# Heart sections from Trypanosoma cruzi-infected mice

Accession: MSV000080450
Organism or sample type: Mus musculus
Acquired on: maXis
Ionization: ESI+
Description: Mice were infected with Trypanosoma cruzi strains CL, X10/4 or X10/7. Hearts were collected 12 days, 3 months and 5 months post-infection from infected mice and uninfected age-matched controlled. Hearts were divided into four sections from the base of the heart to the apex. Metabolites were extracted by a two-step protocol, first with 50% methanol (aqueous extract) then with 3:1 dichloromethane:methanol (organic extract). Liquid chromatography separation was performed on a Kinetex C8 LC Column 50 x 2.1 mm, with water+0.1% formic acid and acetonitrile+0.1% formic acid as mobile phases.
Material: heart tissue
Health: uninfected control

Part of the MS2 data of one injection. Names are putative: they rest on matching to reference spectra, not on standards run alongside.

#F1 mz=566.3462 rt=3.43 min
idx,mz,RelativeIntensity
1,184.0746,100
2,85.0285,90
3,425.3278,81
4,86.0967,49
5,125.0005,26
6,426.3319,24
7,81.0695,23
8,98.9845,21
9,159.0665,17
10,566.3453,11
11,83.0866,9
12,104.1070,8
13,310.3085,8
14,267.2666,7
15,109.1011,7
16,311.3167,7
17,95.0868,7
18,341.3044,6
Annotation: The ion is C27H53NO9P+. Class: Glycerophospholipids.
Peaks:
- 566.3453: C27H53NO9P+ precursor
- 425.3278: C25H45O5+
- 341.3044: C21H41O3+
- 109.1011: C8H13+
- 104.1070: C5H14NO+
- 98.9845: H4O4P+
- 86.0967: C5H12N+
- 85.0285: C4H5O2+
- 83.0866: C6H11+
- 81.0695: C6H9+

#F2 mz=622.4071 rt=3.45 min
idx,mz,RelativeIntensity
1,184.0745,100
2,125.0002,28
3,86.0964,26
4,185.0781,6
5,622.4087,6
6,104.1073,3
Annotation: Ion C31H61NO9P+, likely [M]+ of C31H61NO9P; structure open. Class: Glycerophospholipids.
Peaks:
- 622.4087: C31H61NO9P+ precursor
- 86.0964: C5H12N+

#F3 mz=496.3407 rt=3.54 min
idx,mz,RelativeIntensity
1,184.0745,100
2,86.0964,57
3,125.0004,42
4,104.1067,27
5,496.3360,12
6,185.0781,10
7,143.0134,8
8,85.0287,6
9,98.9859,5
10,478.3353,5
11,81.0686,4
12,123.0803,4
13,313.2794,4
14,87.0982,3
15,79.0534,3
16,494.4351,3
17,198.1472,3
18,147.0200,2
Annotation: lysophosphatidylcholine; LPC 16:0; C24H50NO7P; [M+H]+.
Peaks:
- 496.3360: C24H51NO7P+ precursor
- 104.1067: C5H14NO+
- 86.0964: C5H12N+
- 85.0287: C4H5O2+

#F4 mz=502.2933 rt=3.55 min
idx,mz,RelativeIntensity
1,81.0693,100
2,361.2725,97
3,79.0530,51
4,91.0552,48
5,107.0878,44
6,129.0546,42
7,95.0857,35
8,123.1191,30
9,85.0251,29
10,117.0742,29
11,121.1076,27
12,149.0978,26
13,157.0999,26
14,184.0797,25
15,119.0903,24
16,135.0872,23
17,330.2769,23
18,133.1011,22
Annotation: [M+H]+ of LPE 20:4, C25H44NO7P (rule-based lipid annotation).
Peaks:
- 361.2725: C23H37O3+
- 133.1011: C10H13+
- 129.0546: C6H9O3+
- 95.0857: C7H11+
- 91.0552: C7H7+
- 81.0693: C6H9+

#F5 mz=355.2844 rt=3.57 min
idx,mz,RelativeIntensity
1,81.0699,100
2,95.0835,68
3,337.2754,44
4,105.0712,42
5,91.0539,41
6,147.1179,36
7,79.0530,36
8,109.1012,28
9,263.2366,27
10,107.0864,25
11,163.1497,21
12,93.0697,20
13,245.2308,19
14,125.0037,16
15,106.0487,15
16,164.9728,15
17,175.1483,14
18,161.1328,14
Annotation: The ion is C21H39O4+.
Peaks:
- 337.2754: C21H37O3+ loss of H2O
- 263.2366: C18H31O+ loss of C3H8O3
- 175.1483: C13H19+
- 161.1328: C12H17+
- 147.1179: C11H15+
- 109.1012: C8H13+
- 107.0864: C8H11+
- 93.0697: C7H9+
- 91.0539: C7H7+
- 81.0699: C6H9+

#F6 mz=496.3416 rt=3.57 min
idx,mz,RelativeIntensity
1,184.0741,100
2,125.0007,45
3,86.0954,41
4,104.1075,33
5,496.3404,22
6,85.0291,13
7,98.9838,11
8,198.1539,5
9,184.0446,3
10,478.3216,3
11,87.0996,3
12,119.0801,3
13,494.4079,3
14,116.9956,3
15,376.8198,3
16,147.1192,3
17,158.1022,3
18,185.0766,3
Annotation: Lipid: LPC 16:0 (C24H50NO7P, [M+H]+). Branching and the place of the chain on the backbone are not determined.
Peaks:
- 496.3404: C24H51NO7P+ precursor
- 104.1075: C5H14NO+
- 98.9838: H4O4P+
- 85.0291: C4H5O2+

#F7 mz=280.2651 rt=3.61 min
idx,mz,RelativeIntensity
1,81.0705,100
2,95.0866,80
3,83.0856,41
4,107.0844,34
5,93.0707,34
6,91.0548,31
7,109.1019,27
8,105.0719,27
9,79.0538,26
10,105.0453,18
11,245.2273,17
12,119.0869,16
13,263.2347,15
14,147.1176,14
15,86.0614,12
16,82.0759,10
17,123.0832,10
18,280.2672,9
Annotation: The ion is C18H34NO+.
Peaks:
- 280.2672: C18H34NO+ precursor
- 245.2273: C18H29+ loss of H2O + NH3
- 147.1176: C11H15+
- 109.1019: C8H13+
- 95.0866: C7H11+
- 93.0707: C7H9+
- 91.0548: C7H7+
- 83.0856: C6H11+
- 81.0705: C6H9+
- 79.0538: C6H7+

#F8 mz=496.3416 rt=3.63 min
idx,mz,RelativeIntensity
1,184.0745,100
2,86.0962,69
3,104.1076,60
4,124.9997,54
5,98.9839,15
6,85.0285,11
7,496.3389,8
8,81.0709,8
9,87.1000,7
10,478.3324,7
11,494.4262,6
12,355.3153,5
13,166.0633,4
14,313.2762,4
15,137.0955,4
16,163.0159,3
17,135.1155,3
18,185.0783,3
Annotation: Level 3: LPC 16:0 | C24H50NO7P | [M+H]+.
Peaks:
- 496.3389: C24H51NO7P+ precursor
- 478.3324: C24H49NO6P+ loss of H2O
- 166.0633: C5H13NO3P+
- 104.1076: C5H14NO+
- 98.9839: H4O4P+
- 86.0962: C5H12N+
- 85.0285: C4H5O2+
- 81.0709: C6H9+

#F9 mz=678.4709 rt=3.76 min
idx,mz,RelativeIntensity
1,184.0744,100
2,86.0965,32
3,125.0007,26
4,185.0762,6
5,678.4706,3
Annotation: The ion is C35H69NO9P+.
Peaks:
- 678.4706: C35H69NO9P+ precursor
- 86.0965: C5H12N+

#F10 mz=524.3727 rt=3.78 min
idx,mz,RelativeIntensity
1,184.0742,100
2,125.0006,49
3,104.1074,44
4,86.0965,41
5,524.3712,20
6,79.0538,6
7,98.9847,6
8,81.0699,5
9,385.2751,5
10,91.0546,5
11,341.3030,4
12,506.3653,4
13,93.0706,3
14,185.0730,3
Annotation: [M+H]+ of LPC 18:0, C26H54NO7P (rule-based lipid annotation).
Peaks:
- 524.3712: C26H55NO7P+ precursor
- 104.1074: C5H14NO+
- 98.9847: H4O4P+
- 91.0546: C7H7+
- 86.0965: C5H12N+
- 81.0699: C6H9+
- 79.0538: C6H7+

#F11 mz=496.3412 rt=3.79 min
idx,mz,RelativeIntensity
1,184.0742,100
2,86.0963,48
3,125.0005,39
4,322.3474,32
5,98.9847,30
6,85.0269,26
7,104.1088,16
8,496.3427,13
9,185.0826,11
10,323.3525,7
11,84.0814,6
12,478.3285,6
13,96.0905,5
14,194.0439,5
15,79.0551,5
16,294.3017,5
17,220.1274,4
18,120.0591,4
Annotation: The ion is C24H51NO7P+. Class: Glycerophospholipids.
Peaks:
- 496.3427: C24H51NO7P+ precursor
- 478.3285: C24H49NO6P+ loss of H2O
- 322.3474: C22H44N+
- 98.9847: H4O4P+
- 86.0963: C5H12N+
- 84.0814: C5H10N+
- 79.0551: C6H7+

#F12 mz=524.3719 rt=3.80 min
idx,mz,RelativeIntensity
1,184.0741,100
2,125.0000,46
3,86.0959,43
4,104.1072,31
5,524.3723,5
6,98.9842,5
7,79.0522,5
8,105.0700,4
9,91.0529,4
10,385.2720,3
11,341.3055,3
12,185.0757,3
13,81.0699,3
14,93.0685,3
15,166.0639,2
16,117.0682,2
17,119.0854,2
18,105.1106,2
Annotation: Level 3: LPC 18:0 | C26H54NO7P | [M+H]+.
Peaks:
- 524.3723: C26H55NO7P+ precursor
- 105.0700: C8H9+
- 104.1072: C5H14NO+
- 98.9842: H4O4P+
- 86.0959: C5H12N+

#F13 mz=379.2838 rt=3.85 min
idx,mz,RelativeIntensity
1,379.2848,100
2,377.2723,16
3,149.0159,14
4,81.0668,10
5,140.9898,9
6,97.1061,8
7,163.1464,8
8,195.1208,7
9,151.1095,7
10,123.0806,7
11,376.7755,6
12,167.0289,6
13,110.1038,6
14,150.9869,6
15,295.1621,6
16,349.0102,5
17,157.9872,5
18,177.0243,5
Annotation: Not annotated.

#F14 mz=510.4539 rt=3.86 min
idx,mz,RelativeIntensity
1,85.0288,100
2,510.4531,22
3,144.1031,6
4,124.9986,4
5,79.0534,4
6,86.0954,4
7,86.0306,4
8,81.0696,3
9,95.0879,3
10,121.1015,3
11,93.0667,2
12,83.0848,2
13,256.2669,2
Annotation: acylcarnitine; CAR 24:1; C31H59NO4; [M+H]+.
Peaks:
- 510.4531: C31H60NO4+ precursor
- 144.1031: C7H14NO2+
- 85.0288: C4H5O2+

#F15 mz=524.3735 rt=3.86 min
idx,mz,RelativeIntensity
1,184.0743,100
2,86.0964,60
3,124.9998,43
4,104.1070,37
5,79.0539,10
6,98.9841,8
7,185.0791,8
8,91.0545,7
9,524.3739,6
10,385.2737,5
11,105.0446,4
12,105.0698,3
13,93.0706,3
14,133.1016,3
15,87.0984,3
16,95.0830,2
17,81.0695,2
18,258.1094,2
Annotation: lysophosphatidylcholine; LPC 18:0; C26H54NO7P; [M+H]+.
Peaks:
- 524.3739: C26H55NO7P+ precursor
- 385.2737: C18H42O6P+
- 104.1070: C5H14NO+
- 98.9841: H4O4P+
- 91.0545: C7H7+
- 86.0964: C5H12N+
- 79.0539: C6H7+

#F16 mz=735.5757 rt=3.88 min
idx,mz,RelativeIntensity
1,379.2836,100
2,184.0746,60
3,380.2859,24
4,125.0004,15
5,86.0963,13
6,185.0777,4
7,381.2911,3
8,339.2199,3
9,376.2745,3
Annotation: Not annotated.

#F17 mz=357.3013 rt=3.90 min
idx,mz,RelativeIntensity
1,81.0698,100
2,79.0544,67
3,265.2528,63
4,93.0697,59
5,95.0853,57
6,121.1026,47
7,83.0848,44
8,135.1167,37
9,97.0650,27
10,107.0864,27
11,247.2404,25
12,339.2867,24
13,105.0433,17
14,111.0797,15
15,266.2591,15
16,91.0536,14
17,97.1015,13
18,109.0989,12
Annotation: Tentative: MG 18:1 (C21H40O4, [M+H]+). The chain is known only by its carbons and double bonds.
Peaks:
- 265.2528: C18H33O+ loss of C3H8O3
- 135.1167: C10H15+
- 111.0797: C7H11O+
- 107.0864: C8H11+
- 97.1015: C7H13+
- 97.0650: C6H9O+
- 95.0853: C7H11+
- 93.0697: C7H9+
- 83.0848: C6H11+
- 81.0698: C6H9+
- 79.0544: C6H7+

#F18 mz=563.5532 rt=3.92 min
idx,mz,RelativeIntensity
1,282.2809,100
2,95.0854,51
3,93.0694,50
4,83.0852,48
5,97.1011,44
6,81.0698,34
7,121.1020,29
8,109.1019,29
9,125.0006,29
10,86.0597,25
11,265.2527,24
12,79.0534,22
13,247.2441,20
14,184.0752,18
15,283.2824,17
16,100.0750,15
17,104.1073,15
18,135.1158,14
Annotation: The ion is C36H71N2O2+. Class: Fatty Acyls.
Peaks:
- 282.2809: C18H36NO+
- 265.2527: C18H33O+
- 121.1020: C9H13+
- 109.1019: C8H13+
- 104.1073: C5H14NO+
- 100.0750: C5H10NO+
- 97.1011: C7H13+
- 95.0854: C7H11+
- 93.0694: C7H9+
- 86.0597: C4H8NO+
- 83.0852: C6H11+
- 81.0698: C6H9+
- 79.0534: C6H7+

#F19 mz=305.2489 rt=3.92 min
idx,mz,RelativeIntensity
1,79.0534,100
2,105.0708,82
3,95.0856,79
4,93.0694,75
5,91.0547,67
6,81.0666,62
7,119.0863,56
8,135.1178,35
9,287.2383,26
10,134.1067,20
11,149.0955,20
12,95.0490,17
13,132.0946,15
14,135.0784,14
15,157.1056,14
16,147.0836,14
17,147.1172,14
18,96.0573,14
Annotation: The ion is C20H33O2+.
Peaks:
- 287.2383: C20H31O+ loss of H2O
- 149.0955: C10H13O+
- 147.1172: C11H15+
- 135.1178: C10H15+
- 119.0863: C9H11+
- 105.0708: C8H9+
- 95.0856: C7H11+
- 95.0490: C6H7O+
- 93.0694: C7H9+
- 91.0547: C7H7+
- 79.0534: C6H7+

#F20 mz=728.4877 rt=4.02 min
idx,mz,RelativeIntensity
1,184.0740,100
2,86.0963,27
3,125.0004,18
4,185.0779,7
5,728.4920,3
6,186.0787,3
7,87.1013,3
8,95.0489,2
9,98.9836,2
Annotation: Unassigned.

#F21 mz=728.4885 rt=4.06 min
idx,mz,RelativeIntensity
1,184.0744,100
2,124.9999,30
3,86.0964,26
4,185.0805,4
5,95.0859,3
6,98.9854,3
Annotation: No annotation.

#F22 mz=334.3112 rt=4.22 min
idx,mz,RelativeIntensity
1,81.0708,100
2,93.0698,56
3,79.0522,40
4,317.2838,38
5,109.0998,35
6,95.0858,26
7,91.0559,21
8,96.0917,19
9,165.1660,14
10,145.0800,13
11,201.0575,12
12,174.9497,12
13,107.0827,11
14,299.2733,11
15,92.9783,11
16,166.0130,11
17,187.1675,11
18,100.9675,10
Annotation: The ion is C22H40NO+.
Peaks:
- 317.2838: C22H37O+ loss of NH3
- 299.2733: C22H35+ loss of H2O + NH3
- 95.0858: C7H11+
- 93.0698: C7H9+
- 81.0708: C6H9+

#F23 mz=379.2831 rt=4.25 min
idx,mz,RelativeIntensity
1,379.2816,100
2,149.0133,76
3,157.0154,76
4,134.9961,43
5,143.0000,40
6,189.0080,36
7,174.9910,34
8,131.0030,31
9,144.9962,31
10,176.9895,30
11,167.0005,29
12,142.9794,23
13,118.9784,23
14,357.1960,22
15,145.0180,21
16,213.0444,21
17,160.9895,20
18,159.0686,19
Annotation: No annotation.

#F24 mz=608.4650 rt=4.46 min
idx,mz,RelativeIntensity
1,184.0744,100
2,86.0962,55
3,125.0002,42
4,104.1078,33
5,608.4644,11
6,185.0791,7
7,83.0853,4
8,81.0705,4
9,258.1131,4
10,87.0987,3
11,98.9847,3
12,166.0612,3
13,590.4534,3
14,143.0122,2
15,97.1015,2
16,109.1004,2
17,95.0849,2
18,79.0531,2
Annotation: Lipid: LPC 24:0 (C32H66NO7P, [M+H]+).
Peaks:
- 608.4644: C32H67NO7P+ precursor
- 104.1078: C5H14NO+
- 86.0962: C5H12N+
- 83.0853: C6H11+
- 81.0705: C6H9+

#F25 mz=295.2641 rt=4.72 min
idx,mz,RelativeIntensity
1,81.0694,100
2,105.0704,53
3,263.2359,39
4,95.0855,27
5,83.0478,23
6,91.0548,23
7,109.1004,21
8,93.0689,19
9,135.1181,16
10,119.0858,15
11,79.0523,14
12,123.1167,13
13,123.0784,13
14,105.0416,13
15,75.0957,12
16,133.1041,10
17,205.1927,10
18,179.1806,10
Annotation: The ion is C19H35O2+.
Peaks:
- 263.2359: C18H31O+ loss of CH4O
- 179.1806: C13H23+
- 123.1167: C9H15+
- 119.0858: C9H11+
- 109.1004: C8H13+
- 105.0704: C8H9+
- 95.0855: C7H11+
- 91.0548: C7H7+
- 81.0694: C6H9+

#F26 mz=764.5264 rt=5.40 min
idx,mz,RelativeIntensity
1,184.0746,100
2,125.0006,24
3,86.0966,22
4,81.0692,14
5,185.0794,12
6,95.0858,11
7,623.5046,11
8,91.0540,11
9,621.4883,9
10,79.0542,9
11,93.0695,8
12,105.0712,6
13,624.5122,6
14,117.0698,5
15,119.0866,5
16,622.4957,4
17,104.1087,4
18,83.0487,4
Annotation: The ion is C43H75NO8P+. Class: Glycerophospholipids.
Peaks:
- 624.5122: C37H71NO4P+
- 623.5046: C41H67O4+
- 622.4957: C37H69NO4P+
- 119.0866: C9H11+
- 117.0698: C9H9+
- 95.0858: C7H11+
- 93.0695: C7H9+
- 91.0540: C7H7+
- 86.0966: C5H12N+
- 81.0692: C6H9+
- 79.0542: C6H7+

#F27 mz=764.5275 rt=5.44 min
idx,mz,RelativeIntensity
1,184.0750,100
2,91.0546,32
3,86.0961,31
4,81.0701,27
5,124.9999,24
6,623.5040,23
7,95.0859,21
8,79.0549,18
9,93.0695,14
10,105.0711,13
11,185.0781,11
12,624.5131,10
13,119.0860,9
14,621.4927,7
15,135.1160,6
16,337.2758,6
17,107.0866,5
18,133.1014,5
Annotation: The ion is C43H75NO8P+. Class: Glycerophospholipids.
Peaks:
- 624.5131: C37H71NO4P+
- 623.5040: C41H67O4+
- 337.2758: C21H37O3+
- 133.1014: C10H13+
- 119.0860: C9H11+
- 107.0866: C8H11+
- 95.0859: C7H11+
- 93.0695: C7H9+
- 91.0546: C7H7+
- 86.0961: C5H12N+
- 81.0701: C6H9+
- 79.0549: C6H7+

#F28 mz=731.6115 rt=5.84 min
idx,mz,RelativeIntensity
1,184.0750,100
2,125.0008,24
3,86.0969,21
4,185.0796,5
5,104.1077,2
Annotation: [M+H]+ of SM 36:1;O2, C41H83N2O6P (rule-based lipid annotation).
Peaks:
- 86.0969: C5H12N+

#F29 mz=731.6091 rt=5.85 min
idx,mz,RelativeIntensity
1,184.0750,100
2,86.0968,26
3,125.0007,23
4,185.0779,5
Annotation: SM 36:1;O2, C41H83N2O6P, [M+H]+; sphingomyelin by its class-specific fragments.
Peaks:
- 86.0968: C5H12N+
